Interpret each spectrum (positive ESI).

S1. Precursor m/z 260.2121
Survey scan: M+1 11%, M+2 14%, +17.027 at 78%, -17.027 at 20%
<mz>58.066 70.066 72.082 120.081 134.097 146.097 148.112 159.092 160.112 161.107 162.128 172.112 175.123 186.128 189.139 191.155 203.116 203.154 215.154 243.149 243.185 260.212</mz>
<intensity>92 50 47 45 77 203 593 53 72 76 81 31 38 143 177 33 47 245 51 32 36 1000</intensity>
<assignment>"C3H8N+" "C4H8N+" "C4H10N+" "" "" "C10H12N+" "C10H14N+" "C10H11N2+" "" "C10H13N2+ (loss of C6H13N)" "C11H16N+ (loss of C5H10N2)" "C12H14N+ (loss of C4H12N2)" "" "C13H16N+ (loss of C3H10N2)" "" "C12H19N2+ (loss of C4H7N)" "" "" "" "" "" "precursor"</assignment>
Composition C16H26N3+; not identified further. This ion alone may not settle the call. (p = 0.94). RT = 0.7 min Collision energy 40.

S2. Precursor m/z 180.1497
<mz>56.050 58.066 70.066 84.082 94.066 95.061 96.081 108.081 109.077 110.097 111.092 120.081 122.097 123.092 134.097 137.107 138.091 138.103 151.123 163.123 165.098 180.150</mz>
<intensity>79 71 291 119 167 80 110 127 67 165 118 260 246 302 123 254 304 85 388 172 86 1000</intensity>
<assignment>"C3H6N+" "C3H8N+" "C4H8N+" "C5H10N+ (loss of C5H8N2)" "C6H8N+ (loss of C4H10N2)" "C5H7N2+ (loss of C5H11N)" "C6H10N+ (loss of C4H8N2)" "C7H10N+ (loss of C3H8N2)" "C6H9N2+ (loss of C4H9N)" "C7H12N+ (loss of C3H6N2)" "C6H11N2+ (loss of C4H7N)" "" "" "C7H11N2+ (loss of C3H7N)" "" "C8H13N2+ (loss of C2H5N)" "" "C7H12N3+ (loss of C3H6)" "C9H15N2+ (loss of CH3N)" "C10H15N2+ (loss of NH3)" "" "precursor"</assignment>
Composition C10H18N3+; not identified further. (p = 0.99). RT = 0.7 min Collision energy 40.

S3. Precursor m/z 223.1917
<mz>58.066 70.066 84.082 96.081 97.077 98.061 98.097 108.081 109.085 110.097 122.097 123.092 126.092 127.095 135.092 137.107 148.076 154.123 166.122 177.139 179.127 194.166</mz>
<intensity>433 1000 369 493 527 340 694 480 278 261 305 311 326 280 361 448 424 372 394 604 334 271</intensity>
<assignment>"C3H8N+" "C4H8N+" "C5H10N+" "C6H10N+" "C5H9N2+" "" "C6H12N+" "C7H10N+" "" "C7H12N+" "" "C7H11N2+" "" "" "" "C8H13N2+ (loss of C4H10N2)" "" "" "C8H14N4+•" "C11H17N2+ (loss of CH6N2)" "" "C11H20N3+ (loss of CH3N)"</assignment>
Composition C12H23N4+; not identified further. This ion alone may not settle the call. (p = 0.95). RT = 0.8 min Collision energy 40.

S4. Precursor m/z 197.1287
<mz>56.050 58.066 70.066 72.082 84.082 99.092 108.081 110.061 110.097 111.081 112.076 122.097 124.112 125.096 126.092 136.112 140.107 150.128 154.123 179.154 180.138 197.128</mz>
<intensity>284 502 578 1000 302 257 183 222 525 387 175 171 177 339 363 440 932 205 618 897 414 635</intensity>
<assignment>"C3H6N+" "C3H8N+" "C4H8N+" "C4H10N+" "C5H10N+" "C5H11N2+ (loss of C5H6O2)" "C7H10N+ (loss of C3H7NO2)" "C6H8NO+ (loss of C4H9NO)" "C7H12N+ (loss of C3H5NO2)" "C7H11O+ (loss of C3H6N2O)" "C6H10NO+ (loss of C4H7NO)" "" "C8H14N+ (loss of C2H3NO2)" "C8H13O+ (loss of C2H4N2O)" "C7H12NO+ (loss of C3H5NO)" "C9H14N+ (loss of CH3NO2)" "C8H14NO+ (loss of C2H3NO)" "" "C9H16NO+ (loss of HNCO)" "" "" "precursor"</assignment>
Composition C10H17N2O2+; not identified further. (p = 0.96). RT = 0.8 min Collision energy 40.

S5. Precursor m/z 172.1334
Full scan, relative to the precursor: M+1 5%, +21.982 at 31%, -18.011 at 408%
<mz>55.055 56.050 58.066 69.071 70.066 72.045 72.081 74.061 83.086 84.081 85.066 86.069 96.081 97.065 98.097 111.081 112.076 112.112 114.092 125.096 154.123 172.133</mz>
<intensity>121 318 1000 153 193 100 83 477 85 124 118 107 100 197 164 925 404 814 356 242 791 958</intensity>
<assignment>"C4H7+" "C3H6N+" "C3H8N+" "C5H9+" "C4H8N+" "C3H6NO+" "C4H10N+" "C3H8NO+ (loss of C6H10O)" "C6H11+ (loss of C3H7NO2)" "C5H10N+ (loss of C4H8O2)" "C5H9O+ (loss of C4H9NO)" "" "C6H10N+ (loss of C3H8O2)" "C6H9O+ (loss of C3H9NO)" "C6H12N+ (loss of C3H6O2)" "C7H11O+ (loss of C2H7NO)" "C6H10NO+ (loss of C3H8O)" "C7H14N+ (loss of C2H4O2)" "C6H12NO+ (loss of C3H6O)" "C8H13O+ (loss of CH5NO)" "C9H16NO+ (loss of H2O)" "precursor"</assignment>
Composition C9H18NO2+; not identified further. (p = 0.96). RT = 0.8 min Collision energy 40.

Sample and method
Organism: Mus musculus
MS platform: Thermo Q Exactive Plus Orbitrap
Run details: treatment: transverse aortic constriction; material: heart; method: positive ion mode, reversed phase C18; genotype: Fgf21 floxed control (wild type); time: 8 weeks post-surgery; sample source: Heart
Data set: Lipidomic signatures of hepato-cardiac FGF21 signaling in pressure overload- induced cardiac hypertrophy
